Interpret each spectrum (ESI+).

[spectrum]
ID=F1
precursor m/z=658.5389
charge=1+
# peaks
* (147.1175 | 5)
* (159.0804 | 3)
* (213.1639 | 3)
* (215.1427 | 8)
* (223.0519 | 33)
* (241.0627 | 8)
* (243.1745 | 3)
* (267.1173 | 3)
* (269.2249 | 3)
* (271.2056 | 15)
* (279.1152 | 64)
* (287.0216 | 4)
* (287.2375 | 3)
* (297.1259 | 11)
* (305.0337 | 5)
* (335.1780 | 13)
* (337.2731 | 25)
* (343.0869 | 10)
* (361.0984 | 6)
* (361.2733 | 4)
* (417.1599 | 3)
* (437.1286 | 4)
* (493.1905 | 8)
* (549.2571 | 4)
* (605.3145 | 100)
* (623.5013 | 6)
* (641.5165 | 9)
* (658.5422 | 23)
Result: Head-group and chain ions give diacylglycerol: DG 18:2_20:4, C41H68O5, [M+NH4]+. It comes off at 7.3 min.
Fragment ions: m/z 147.1175 C11H15+; m/z 215.1427 C15H19O+; m/z 271.2056 C19H27O+; m/z 337.2731 C21H37O3+; m/z 623.5013 C41H67O4+; m/z 641.5165 C41H69O5+; m/z 658.5422 C41H72NO5+ precursor

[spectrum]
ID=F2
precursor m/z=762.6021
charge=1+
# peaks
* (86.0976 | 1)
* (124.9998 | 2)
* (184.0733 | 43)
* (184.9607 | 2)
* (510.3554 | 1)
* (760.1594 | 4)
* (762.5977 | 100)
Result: [M+H]+ of PC 34:0, C42H84NO8P (rule-based lipid annotation). Only the total of carbons and double bonds is known. It comes off at 7.4 min.
Fragment ions: m/z 124.9998 C2H6O4P+; m/z 184.0733 C5H15NO4P+; m/z 762.5977 C42H85NO8P+ precursor

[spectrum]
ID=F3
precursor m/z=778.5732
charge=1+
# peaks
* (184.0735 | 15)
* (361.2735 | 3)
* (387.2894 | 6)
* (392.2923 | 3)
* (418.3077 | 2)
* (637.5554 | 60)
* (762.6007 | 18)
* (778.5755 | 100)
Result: Ion formula C45H81NO7P+; adduct and structure open. Likely class: Glycerophospholipids. It comes off at 7.4 min.
Fragment ions: m/z 184.0735 C5H15NO4P+; m/z 361.2735 C23H37O3+; m/z 387.2894 C25H39O3+; m/z 392.2923 C20H43NO4P+; m/z 637.5554 C43H73O3+; m/z 778.5755 C45H81NO7P+ precursor

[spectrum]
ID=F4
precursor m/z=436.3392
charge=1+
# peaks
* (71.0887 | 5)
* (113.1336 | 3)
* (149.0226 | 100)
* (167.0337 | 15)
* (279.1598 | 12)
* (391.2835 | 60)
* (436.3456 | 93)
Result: C26H46NO4+; most likely C26H42O4 as [M+NH4]+. No structure assigned. Likely class: Benzene and substituted derivatives. It comes off at 7.4 min.
Fragment ions: m/z 149.0226 C8H5O3+; m/z 167.0337 C8H7O4+; m/z 279.1598 C16H23O4+; m/z 391.2835 C24H39O4+; m/z 436.3456 C26H46NO4+ precursor

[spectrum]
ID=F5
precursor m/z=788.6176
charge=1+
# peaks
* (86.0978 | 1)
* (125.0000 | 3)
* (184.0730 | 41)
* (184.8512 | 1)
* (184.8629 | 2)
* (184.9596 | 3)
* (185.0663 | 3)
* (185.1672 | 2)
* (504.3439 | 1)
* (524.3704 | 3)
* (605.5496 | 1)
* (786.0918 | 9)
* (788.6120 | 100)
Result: phosphatidylcholine; PC 36:1; C44H86NO8P; [M+H]+. Sum composition; the individual chains are not resolved. It comes off at 7.4 min.
Fragment ions: m/z 125.0000 C2H6O4P+; m/z 184.0730 C5H15NO4P+; m/z 524.3704 C26H55NO7P+; m/z 788.6120 C44H87NO8P+ precursor

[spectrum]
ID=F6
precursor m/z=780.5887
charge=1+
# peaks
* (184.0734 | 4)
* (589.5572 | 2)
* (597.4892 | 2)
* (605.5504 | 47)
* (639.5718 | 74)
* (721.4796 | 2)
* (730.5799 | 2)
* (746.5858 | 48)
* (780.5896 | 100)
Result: Ion formula C45H83NO7P+; adduct and structure open. Likely class: Glycerophospholipids. It comes off at 7.5 min.
Fragment ions: m/z 184.0734 C5H15NO4P+; m/z 605.5504 C39H73O4+; m/z 639.5718 C43H75O3+; m/z 780.5896 C45H83NO7P+ precursor

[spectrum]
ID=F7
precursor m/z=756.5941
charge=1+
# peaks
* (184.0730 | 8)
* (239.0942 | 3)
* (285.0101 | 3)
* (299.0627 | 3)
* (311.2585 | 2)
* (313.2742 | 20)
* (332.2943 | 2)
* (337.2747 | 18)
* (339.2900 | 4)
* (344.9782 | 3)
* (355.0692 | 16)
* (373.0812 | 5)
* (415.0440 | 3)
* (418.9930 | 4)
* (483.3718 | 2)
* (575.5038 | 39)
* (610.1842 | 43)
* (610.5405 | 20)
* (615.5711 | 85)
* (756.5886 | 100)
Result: Ion formula C43H83NO7P+; adduct and structure open. Likely class: Glycerophospholipids. It comes off at 7.6 min.
Fragment ions: m/z 184.0730 C5H15NO4P+; m/z 313.2742 C19H37O3+; m/z 337.2747 C21H37O3+; m/z 339.2900 C21H39O3+; m/z 575.5038 C37H67O4+; m/z 615.5711 C41H75O3+; m/z 756.5886 C43H83NO7P+ precursor

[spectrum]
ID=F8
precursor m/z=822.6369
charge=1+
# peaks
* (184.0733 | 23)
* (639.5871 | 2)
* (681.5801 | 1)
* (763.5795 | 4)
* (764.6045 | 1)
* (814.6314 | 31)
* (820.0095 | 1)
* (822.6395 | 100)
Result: Level 3: PC O-40:5 | C48H88NO7P | [M+H]+. It comes off at 7.7 min.
Fragment ions: m/z 184.0733 C5H15NO4P+; m/z 822.6395 C48H89NO7P+ precursor

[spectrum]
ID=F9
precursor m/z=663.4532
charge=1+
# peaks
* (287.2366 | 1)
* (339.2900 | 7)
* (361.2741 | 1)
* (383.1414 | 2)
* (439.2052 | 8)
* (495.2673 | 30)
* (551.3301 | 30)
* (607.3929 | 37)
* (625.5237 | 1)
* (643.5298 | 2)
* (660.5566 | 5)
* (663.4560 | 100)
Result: Tris(2,4-di-tert-butylphenyl)phosphate, C42H63O4P, [M+H]+, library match (level 2). SMILES CC(C)(C)c1ccc(OP(=O)(Oc2ccc(C(C)(C)C)cc2C(C)(C)C)Oc2ccc(C(C)(C)C)cc2C(C)(C)C)c(C(C)(C)C)c1 No standard was run, so an isomer is possible. (Organic acids and derivatives > Organic phosphoric acids and derivatives). It comes off at 7.7 min.
Fragment ions: m/z 383.1414 C22H24O4P+; m/z 439.2052 C26H32O4P+; m/z 495.2673 C30H40O4P+; m/z 551.3301 C34H48O4P+; m/z 607.3929 C38H56O4P+; m/z 663.4560 C42H64O4P+ precursor

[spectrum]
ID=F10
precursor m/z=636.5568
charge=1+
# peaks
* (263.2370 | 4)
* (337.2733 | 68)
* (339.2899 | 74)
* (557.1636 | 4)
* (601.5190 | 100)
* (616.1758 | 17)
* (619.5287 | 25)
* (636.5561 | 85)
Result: Fragments are those of a diacylglycerol. Mass fits DG 18:1_18:2, C39H70O5, as [M+NH4]+. It comes off at 7.7 min.
Fragment ions: m/z 337.2733 C21H37O3+; m/z 339.2899 C21H39O3+; m/z 601.5190 C39H69O4+; m/z 619.5287 C39H71O5+; m/z 636.5561 C39H74NO5+ precursor

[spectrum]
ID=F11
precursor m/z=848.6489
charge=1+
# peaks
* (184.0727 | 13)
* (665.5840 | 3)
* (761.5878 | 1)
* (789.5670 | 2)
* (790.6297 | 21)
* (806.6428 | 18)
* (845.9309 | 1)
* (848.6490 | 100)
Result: [M+H]+ of PC O-42:6, C50H90NO7P (rule-based lipid annotation). Only the total of carbons and double bonds is known. It comes off at 7.9 min.
Fragment ions: m/z 184.0727 C5H15NO4P+; m/z 806.6428 C48H89NO6P+; m/z 848.6490 C50H91NO7P+ precursor

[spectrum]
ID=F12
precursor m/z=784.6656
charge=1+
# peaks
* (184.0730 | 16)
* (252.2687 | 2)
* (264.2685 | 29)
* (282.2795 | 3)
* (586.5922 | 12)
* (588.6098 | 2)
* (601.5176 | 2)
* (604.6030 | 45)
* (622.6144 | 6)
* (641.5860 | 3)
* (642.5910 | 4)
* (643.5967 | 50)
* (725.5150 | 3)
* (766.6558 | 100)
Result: C46H90NO8+; most likely C46H89NO8 as [M+H]+. No structure assigned. Likely class: Sphingolipids. It comes off at 8.0 min.
Fragment ions: m/z 184.0730 C9H12O4+•; m/z 264.2685 C18H34N+; m/z 586.5922 C40H76NO+; m/z 604.6030 C40H78NO2+; m/z 622.6144 C40H80NO3+; m/z 766.6558 C46H88NO7+

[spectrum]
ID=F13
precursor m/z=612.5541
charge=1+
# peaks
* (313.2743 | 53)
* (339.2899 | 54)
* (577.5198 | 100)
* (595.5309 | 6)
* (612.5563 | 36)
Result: diacylglycerol; DG 16:0_18:1; C37H70O5; [M+NH4]+. Double-bond positions are not determined. It comes off at 8.0 min.
Fragment ions: m/z 313.2743 C19H37O3+; m/z 339.2899 C21H39O3+; m/z 577.5198 C37H69O4+; m/z 595.5309 C37H71O5+; m/z 612.5563 C37H74NO5+ precursor

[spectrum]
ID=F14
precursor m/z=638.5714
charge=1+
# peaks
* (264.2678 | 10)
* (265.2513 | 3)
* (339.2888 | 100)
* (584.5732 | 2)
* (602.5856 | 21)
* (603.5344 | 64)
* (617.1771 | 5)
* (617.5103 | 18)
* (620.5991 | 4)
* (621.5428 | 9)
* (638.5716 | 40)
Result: DG 18:1_18:1, C39H72O5, [M+NH4]+; diacylglycerol by its class-specific fragments. Double-bond positions are not determined. It comes off at 8.1 min.
Fragment ions: m/z 264.2678 C18H34N+; m/z 339.2888 C21H39O3+; m/z 603.5344 C39H71O4+; m/z 621.5428 C39H73O5+; m/z 638.5716 C39H76NO5+ precursor

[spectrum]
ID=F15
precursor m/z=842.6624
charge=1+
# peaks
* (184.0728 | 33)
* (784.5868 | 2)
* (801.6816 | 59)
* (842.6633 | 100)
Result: phosphatidylcholine; PC 40:2; C48H92NO8P; [M+H]+. Sum composition; the individual chains are not resolved. It comes off at 8.1 min.
Fragment ions: m/z 184.0728 C5H15NO4P+; m/z 842.6633 C48H93NO8P+ precursor

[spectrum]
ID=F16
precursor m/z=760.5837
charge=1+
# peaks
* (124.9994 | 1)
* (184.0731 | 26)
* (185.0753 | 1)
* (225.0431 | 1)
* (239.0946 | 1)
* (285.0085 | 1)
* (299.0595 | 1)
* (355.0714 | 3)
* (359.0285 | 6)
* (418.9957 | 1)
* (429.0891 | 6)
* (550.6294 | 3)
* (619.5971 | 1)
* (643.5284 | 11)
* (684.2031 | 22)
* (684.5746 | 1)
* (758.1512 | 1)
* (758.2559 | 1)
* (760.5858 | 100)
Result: Lipid: PC 34:1 (C42H82NO8P, [M+H]+). Sum composition; the individual chains are not resolved. It comes off at 8.1 min.
Fragment ions: m/z 184.0731 C5H15NO4P+; m/z 550.6294 C38H80N+; m/z 643.5284 C41H71O5+; m/z 760.5858 C42H83NO8P+ precursor

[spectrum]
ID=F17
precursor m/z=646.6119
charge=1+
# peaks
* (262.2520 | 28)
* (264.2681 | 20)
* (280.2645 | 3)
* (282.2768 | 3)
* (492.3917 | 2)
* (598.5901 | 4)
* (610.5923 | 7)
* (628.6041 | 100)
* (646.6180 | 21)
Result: Ion formula C42H80NO3+; adduct and structure open. Likely class: Sphingolipids. It comes off at 8.2 min.
Fragment ions: m/z 262.2520 C18H32N+; m/z 264.2681 C18H34N+; m/z 610.5923 C42H76NO+; m/z 628.6041 C42H78NO2+; m/z 646.6180 C42H80NO3+ precursor

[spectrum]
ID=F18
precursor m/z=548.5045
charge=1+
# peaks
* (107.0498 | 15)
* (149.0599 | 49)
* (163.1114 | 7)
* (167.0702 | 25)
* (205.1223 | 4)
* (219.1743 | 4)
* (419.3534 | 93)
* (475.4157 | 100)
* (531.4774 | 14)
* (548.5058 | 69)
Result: Ion formula C35H66NO3+; adduct and structure open. Likely class: Fatty Acyls. It comes off at 8.2 min.
Fragment ions: m/z 107.0498 C7H7O+; m/z 149.0599 C9H9O2+; m/z 163.1114 C11H15O+; m/z 167.0702 C9H11O3+; m/z 419.3534 C27H47O3+; m/z 475.4157 C31H55O3+; m/z 531.4774 C35H63O3+; m/z 548.5058 C35H66NO3+ precursor

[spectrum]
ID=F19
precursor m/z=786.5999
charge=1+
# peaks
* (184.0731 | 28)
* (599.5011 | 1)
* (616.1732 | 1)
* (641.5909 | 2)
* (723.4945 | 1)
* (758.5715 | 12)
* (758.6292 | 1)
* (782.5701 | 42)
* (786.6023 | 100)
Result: Lipid: PC 36:2 (C44H84NO8P, [M+H]+). Only the total of carbons and double bonds is known. It comes off at 8.2 min.
Fragment ions: m/z 184.0731 C5H15NO4P+; m/z 758.5715 C42H81NO8P+; m/z 786.6023 C44H85NO8P+ precursor

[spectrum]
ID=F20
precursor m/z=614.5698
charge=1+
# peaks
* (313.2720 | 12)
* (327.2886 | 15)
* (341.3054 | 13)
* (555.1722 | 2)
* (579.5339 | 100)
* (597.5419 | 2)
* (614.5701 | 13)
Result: Best ion formula, uncertain: C37H76NO5+. It comes off at 8.5 min.
Fragment ions: m/z 327.2886 C20H39O3+; m/z 341.3054 C21H41O3+; m/z 579.5339 C37H71O4+; m/z 614.5701 C37H76NO5+ precursor

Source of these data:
Organism or sample type: Mus musculus
Preparation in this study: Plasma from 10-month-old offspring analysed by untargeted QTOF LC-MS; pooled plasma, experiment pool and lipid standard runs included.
This injection: treatment: maternal control diet, no BPA; time: 10 months; material: plasma
Data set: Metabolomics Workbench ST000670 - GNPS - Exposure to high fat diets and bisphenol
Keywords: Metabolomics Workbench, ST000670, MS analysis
